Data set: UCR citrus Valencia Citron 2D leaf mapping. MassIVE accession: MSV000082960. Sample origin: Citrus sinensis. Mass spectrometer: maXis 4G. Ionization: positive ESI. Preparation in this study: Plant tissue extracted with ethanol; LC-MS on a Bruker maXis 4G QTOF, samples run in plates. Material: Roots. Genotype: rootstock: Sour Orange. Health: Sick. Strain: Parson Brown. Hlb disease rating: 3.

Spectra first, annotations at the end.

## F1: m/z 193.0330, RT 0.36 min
87.0090 2
111.0068 13 C5H3O3+
115.0004 2
128.0707 3
129.0175 100 C5H5O4+
129.0521 2
130.0189 7
139.0007 44
140.0048 3
147.0271 60 C5H7O5+
157.0117 66 C6H5O5+
158.0181 3
165.0372 4
175.0228 51 C6H7O6+
176.0216 3
193.0365 7
## F2: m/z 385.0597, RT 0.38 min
111.0058 3
129.0165 66 C5H5O4+
130.0208 5
139.0012 36
140.0061 3
147.0280 49 C5H7O5+
148.0236 3
157.0116 53 C6H5O5+
158.0141 4
165.0406 3
175.0222 100 C6H7O6+
176.0267 8
193.0320 59 C6H9O7+
194.0382 3
287.0592 5 C8H15O11+
## F3: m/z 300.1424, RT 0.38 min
103.0531 4 C8H7+
103.0758 3
121.0629 100 C8H9O+
122.0677 9
138.0895 20 C8H12NO+
145.0485 2
169.0122 3
175.0215 4
204.0190 3
261.0048 3
279.0213 3
300.1434 46 precursor
## F4: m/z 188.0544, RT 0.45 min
84.0415 2
87.0081 2
96.0442 3
102.0541 8 C4H8NO2+
114.0523 6
124.0384 3
125.9889 2
131.8679 2
142.0492 66 C6H8NO3+
143.0514 2
152.0365 3
170.0431 100 C7H8NO4+
171.0474 9
177.0372 3
188.0563 40 precursor
## F5: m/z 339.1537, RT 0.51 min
132.0807 3
160.0747 100 C10H10NO+
161.0759 5
177.1009 24 C10H13N2O+
178.1085 3
322.1281 32 C16H20NO6+
323.1278 5
337.1025 3
339.1540 89 precursor
## F6: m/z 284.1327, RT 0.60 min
81.0327 2
85.0273 49 C4H5O2+
86.0303 3
87.0433 4 C4H7O2+
91.0378 8 C3H7O3+
97.0269 11 C5H5O2+
99.0425 4
105.0534 13 C4H9O3+
109.0286 4 C6H5O2+
122.0808 10
127.0379 35 C6H7O3+
145.0481 100 C6H9O4+
146.0538 5
152.0558 19
161.0119 2
163.0588 89 C6H11O5+
164.0622 4
180.0853 18 C6H14NO5+
181.0699 5 C6H13O6+
203.0220 11
221.0323 5
231.0823 3
245.0338 3
267.1065 38 C10H19O8+
268.1098 4
284.1310 13 precursor
## F7: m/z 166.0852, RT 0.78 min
120.0797 100 C8H10N+
121.0821 8
131.0464 2
149.0592 4
166.0848 92 precursor
## F8: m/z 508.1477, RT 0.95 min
121.9931 2
122.0256 11 C3H8NO2S+
123.0452 5
133.0511 2
145.0287 3
149.0582 3
155.0473 3
155.0710 5
173.1285 3
177.0530 11 C10H9O3+
180.0789 3
183.0642 30 C9H11O4+
225.0739 100 C11H13O5+
226.0229 2
226.0770 13
227.0829 3
253.0330 2
276.9877 3
281.0721 2
333.0545 2
346.0987 17
347.0591 3
347.0983 3
426.0157 2
432.0551 3
450.8939 2
470.4399 3
508.1417 3 precursor
## F9: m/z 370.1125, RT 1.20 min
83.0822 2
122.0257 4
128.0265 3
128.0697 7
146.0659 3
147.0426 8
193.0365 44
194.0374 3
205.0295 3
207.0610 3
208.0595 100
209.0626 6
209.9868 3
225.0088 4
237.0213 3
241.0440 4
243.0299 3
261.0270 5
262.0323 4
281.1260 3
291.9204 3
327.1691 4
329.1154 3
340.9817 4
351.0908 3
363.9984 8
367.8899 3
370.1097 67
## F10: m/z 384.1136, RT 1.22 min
136.0616 9 C5H6N5+
148.0629 3
162.0758 22
163.0713 2
188.0575 14 C10H8N2O2+•
192.0507 13 C7H6N5O2+
202.0843 3
203.0400 2
206.0635 7 C7H12NO6+
220.0917 11
221.1123 3
234.0601 10
252.0710 100 C9H10N5O4+
253.0704 8
254.0725 2
263.0966 2
282.0042 2
384.1139 63 precursor
## F11: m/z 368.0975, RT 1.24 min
85.0289 5 C4H5O2+
119.0488 2
127.0358 3
132.0496 2
132.1599 2
145.0463 3
147.0428 5 C9H7O2+
155.0812 2
178.0490 23 C9H8NO3+
179.0529 2
193.0105 3
193.0359 6
202.0519 2
205.9745 2
206.0440 100 C10H8NO4+
207.0482 4
208.0571 9
244.0492 3
273.1233 3
311.0241 3
326.6864 2
354.1394 4
364.0583 2
366.1312 2
366.1771 4
368.0983 17 precursor
## F12: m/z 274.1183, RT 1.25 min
85.0316 22
91.0518 8
95.0592 23 C5H7N2+
110.0705 100 C5H8N3+
112.0862 12 C5H10N3+
116.0706 18 C5H10NO2+
147.0683 11
147.1130 10
151.0384 12 C8H7O3+
156.0759 67 C6H10N3O2+
160.0734 15 C10H10NO+
169.0508 9
183.1089 9
185.0428 10
188.9981 11
195.0597 13
197.0736 10
200.1351 10
219.0198 10
228.1150 34
229.0801 29
229.1043 11
234.9445 13
242.0707 17
243.0447 9
256.0959 15
272.1302 9
274.1157 95 precursor
## F13: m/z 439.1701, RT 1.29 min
85.0313 3
131.0724 4
145.0488 4 C6H9O4+
146.0606 5
148.0275 3
148.0737 22 C9H10NO+
160.0736 65 C10H10NO+
161.0789 5
162.0813 3
188.0707 6 C11H10NO2+
190.0876 7
191.0973 3
191.1183 6
200.9674 2
201.0505 3
202.0827 6
203.0909 4 C9H15O5+
205.0941 3
211.0768 3
227.0695 3 C14H11O3+
230.0934 2
267.0009 2
299.2141 3
365.1330 4 C17H21N2O7+
396.1271 3 C18H22NO9+
408.1247 3 C19H22NO9+
414.0475 4
439.1681 100 precursor
## F14: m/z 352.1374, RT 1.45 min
144.0793 4 C10H10N+
160.0750 1 C10H10NO+
173.0809 1
177.0403 3 C9H7NO3+•
190.0847 33 C11H12NO2+
191.0885 3
192.0648 19 C10H10NO3+
193.0667 2
350.1568 1
352.1375 100 precursor
## F15: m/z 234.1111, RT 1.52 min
143.0333 1
146.0600 1
147.0659 1
160.0749 1 C10H10NO+
162.0913 1 C10H12NO+
163.0227 1
165.0220 1
166.9877 1
173.0087 1
173.0826 2
174.0488 1
174.9691 1
175.0611 14 C10H9NO2+•
176.0622 1
177.0540 2 C10H9O3+
188.0705 2 C11H10NO2+
189.0038 1
189.0773 12 C11H11NO2+•
189.2340 1
189.9839 1
190.0849 23 C11H12NO2+
191.0883 4
193.0024 1
205.0624 1
205.0860 1
216.0996 6 C13H14NO2+
217.1006 3
234.1117 100 precursor
## F16: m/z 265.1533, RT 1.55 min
81.0688 3
85.0277 5 C4H5O2+
89.1076 3
120.0789 13 C8H10N+
121.0793 3
139.1227 3
141.0152 3
145.0279 3
147.0105 4
157.9789 4
161.0106 3
164.0414 3
170.0608 3
174.9885 3
177.0534 100 C10H9O3+
178.0569 14
179.0595 6
185.0297 3
185.0499 4
187.1093 3
192.0470 5
215.0167 5
216.1441 4
218.0863 4
242.0441 3
243.0604 3
250.1050 8
265.1541 61 precursor
## F17: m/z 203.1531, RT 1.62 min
143.0714 4
144.0795 95 C10H10N+
145.0837 11
203.1531 100 precursor
## F18: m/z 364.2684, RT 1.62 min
93.0677 2
99.0750 3
105.0267 3
121.0996 3
125.0964 4
147.0439 3
174.9694 2
183.0255 2
221.1185 2
225.0777 2
233.0889 2
274.1271 2
274.2162 3
292.2227 2
310.2355 3
318.0826 2
326.2358 2
328.2438 5 C18H34NO4+
329.2543 3
344.2384 5
346.2589 100 C18H36NO5+
347.2628 15
348.2689 2
362.0912 4
362.1965 7
362.2516 4
364.2668 45 precursor
## F19: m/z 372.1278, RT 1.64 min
81.0329 5 C5H5O+
85.0266 3
106.0271 39 C6H4NO+
109.0285 5 C6H5O2+
119.0471 3
124.0379 53 C6H6NO2+
125.0429 7
127.0366 5
145.0454 4
147.0434 6 C9H7O2+
166.0468 3
193.0478 15 C10H9O4+
208.0590 38 C10H10NO4+
209.0663 6
232.0599 6
250.0321 3
250.0692 65 C12H12NO5+
251.0671 5
268.0372 3
268.0801 100 C12H14NO6+
269.0855 12
286.0641 3
286.0929 6
327.1570 3
369.7126 4
370.1135 10
370.2164 5
372.1285 87 precursor
## F20: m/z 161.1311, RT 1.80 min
81.0690 7 C6H9+
91.0332 1
91.0483 1
93.0691 5 C7H9+
94.0720 1
95.0841 1
96.9389 1
105.0682 29 C8H9+
106.0755 3
107.0853 4 C8H11+
117.0676 1
119.0838 21 C9H11+
120.0864 3
125.0575 1
133.0628 1
133.1034 5
140.0417 2
161.1320 100 precursor
## F21: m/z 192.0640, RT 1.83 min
75.9892 3
98.0544 2
118.0393 3
132.8724 3
133.0242 1
133.0662 2
147.0626 2
148.0641 2
150.0861 5
158.0685 2
161.0588 6
174.0941 2
177.0397 65 C9H7NO3+•
178.0188 2
178.0420 2
192.0647 100 precursor
## F22: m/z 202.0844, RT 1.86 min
81.0692 4 C6H9+
105.0364 3
115.0535 6 C9H7+
117.0700 2 C9H9+
123.0711 2
127.0506 2
129.0695 2 C10H9+
131.0755 2
141.0506 2
142.0638 2 C10H8N+
143.0732 3
144.0800 35 C10H10N+
144.1477 2
145.0840 3
146.0982 2
153.0604 2
155.9728 2
157.0471 2
157.0967 2
160.0761 2
169.0635 2
172.0754 44 C11H10NO+
173.0755 3
186.0546 5 C11H8NO2+
187.0594 2
188.0755 2
198.0725 3
202.0837 100 precursor

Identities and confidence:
F1 (193.0330): Neutral formula C6H8O7 ([M+H]+); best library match Citric acid, SMILES O=C(O)CC(O)(CC(=O)O)C(=O)O.
F2 (385.0597): Composition C12H17O14+; not identified further.
F3 (300.1424): C14H22NO6+; most likely C14H21NO6 as [M+H]+. No structure assigned.
Possible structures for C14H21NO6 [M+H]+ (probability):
NCCc1ccc(OC2OC(CO)C(O)C(O)C2O)cc1 (in silico) (15%)
not listed (85%)
F4 (188.0544): Composition C7H10NO5+; not identified further. Class: Carboxylic acids and derivatives.
Possible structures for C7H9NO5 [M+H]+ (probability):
Macpca, O=C(O)CC(=O)NC1(C(=O)O)CC1 (25%)
not listed (75%)
F5 (339.1537): C16H23N2O6+; most likely C16H22N2O6 as [M+H]+. No structure assigned.
Possible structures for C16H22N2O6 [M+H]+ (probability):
NCCc1c[nH]c2ccc(OC3OC(CO)C(O)C(O)C3O)cc12 (in silico) (9%)
NCCc1cn(C2CC(O)C(O)C(O)(CO)O2)c2ccc(O)cc12 (3%)
NCCc1c[nH]c2cc(OC3OC(CO)C(O)C(O)C3O)ccc12 (in silico) (3%)
not listed (85%)
F6 (284.1327): C10H22NO8+; most likely C10H18O8 as [M+NH4]+. No structure assigned.
F7 (166.0852): Composition C9H12NO2+; not identified further.
F8 (508.1477): C20H30NO12S+; most likely C20H29NO12S as [M+H]+. No structure assigned.
Possible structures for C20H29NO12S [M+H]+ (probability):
COc1cc(C(CC(=O)O)SCC(N)C(=O)OC2OC(CO)C(O)C(O)C2O)cc(OC)c1O (in silico) (11%)
COc1cc(C(CC(=O)OC2OC(CO)C(O)C(O)C2O)SCC(N)C(=O)O)cc(OC)c1O (in silico) (3%)
not listed (86%)
F9 (370.1125): No annotation.
F10 (384.1136): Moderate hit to S-N6-succinyladenosine, O=C(O)CC(Nc1ncnc2c1ncn2C1OC(CO)C(O)C1O)C(=O)O; C14H17N5O8 as [M+H]+. The formula is firmer than the structure.
F11 (368.0975): C16H18NO9+; most likely C16H17NO9 as [M+H]+. No structure assigned.
Possible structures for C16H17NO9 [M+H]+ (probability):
Xanthurenate-8-O-glucoside, O=C(O)c1cc(O)c2cccc(OC3OC(CO)C(O)C(O)C3O)c2n1 (18%)
O=C(O)c1cc(OC2OC(CO)C(O)C(O)C2O)c2cccc(O)c2n1 (3%)
not listed (79%)
F12 (274.1183): C14H16N3O3+; most likely C14H15N3O3 as [M+H]+. No structure assigned. Class: Carboxylic acids and derivatives.
Possible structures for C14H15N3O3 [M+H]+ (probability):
O=C(Cc1ccccc1)NC(Cc1cnc[nH]1)C(=O)O (14%)
not listed (86%)
F13 (439.1701): C20H27N2O9+; most likely C20H26N2O9 as [M+H]+. No structure assigned.
Possible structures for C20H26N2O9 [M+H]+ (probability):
CNCCc1c[nH]c2ccc(OC3OC(COC(=O)CC(=O)O)C(O)C(O)C3O)cc12 (in silico) (18%)
not listed (82%)
F14 (352.1374): C17H22NO7+; most likely C17H21NO7 as [M+H]+. No structure assigned.
Possible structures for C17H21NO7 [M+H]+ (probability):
Cn1c(=O)cc(COC2OC(CO)C(O)C(O)C2O)c2ccccc21 (in silico) (9%)
Cn1c(COC2OC(CO)C(O)C(O)C2O)cc(=O)c2ccccc21 (in silico) (8%)
not listed (83%)
F15 (234.1111): Composition C13H16NO3+; not identified further. Class: Quinolines and derivatives.
F16 (265.1533): C14H21N2O3+; most likely C14H20N2O3 as [M+H]+. No structure assigned.
Possible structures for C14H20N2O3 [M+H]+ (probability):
Feruloylputrescine, COc1cc(C=CC(=O)NCCCCN)ccc1O (21%)
COc1ccc(C=CC(=O)NCCCCN)cc1O (7%)
not listed (72%)
F17 (203.1531): Composition C13H19N2+; not identified further.
Possible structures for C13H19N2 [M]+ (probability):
N,N,N-trimethyltryptamine, C[N+](C)(C)CCc1c[nH]c2ccccc12 (30%)
not listed (70%)
F18 (364.2684): C18H38NO6+; most likely C18H37NO6 as [M+H]+. No structure assigned.
Possible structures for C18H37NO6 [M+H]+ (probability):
OCCCC(O)CCCCCCCCC(O)C1NC(CO)C(O)C1O (11%)
OCCCC(O)C(O)CCCCCCCCC1NC(CO)C(O)C1O (4%)
OCCCCC(O)CCCCCCCC(O)C1NC(CO)C(O)C1O (in silico) (4%)
not listed (81%)
F19 (372.1278): C16H22NO9+; most likely C16H21NO9 as [M+H]+. No structure assigned.
Possible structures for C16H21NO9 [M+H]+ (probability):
CC(C)(OC1OC(COC(=O)c2cccnc2)C(O)C(O)C1O)C(=O)O (in silico) (13%)
not listed (87%)
F20 (161.1311): Composition C12H17+; not identified further.
F21 (192.0640): C10H10NO3+; most likely C10H9NO3 as [M+H]+. No structure assigned.
Possible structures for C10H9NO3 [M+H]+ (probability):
7-hydroxy-6-methoxy-1H-quinolin-2-one, COc1cc2ccc(O)nc2cc1O (8%)
4-hydroxy-8-methoxy-1H-quinolin-2-one, COc1cccc2c(O)cc(=O)[nH]c12 (5%)
not listed (87%)
F22 (202.0844): Composition C12H12NO2+; not identified further.
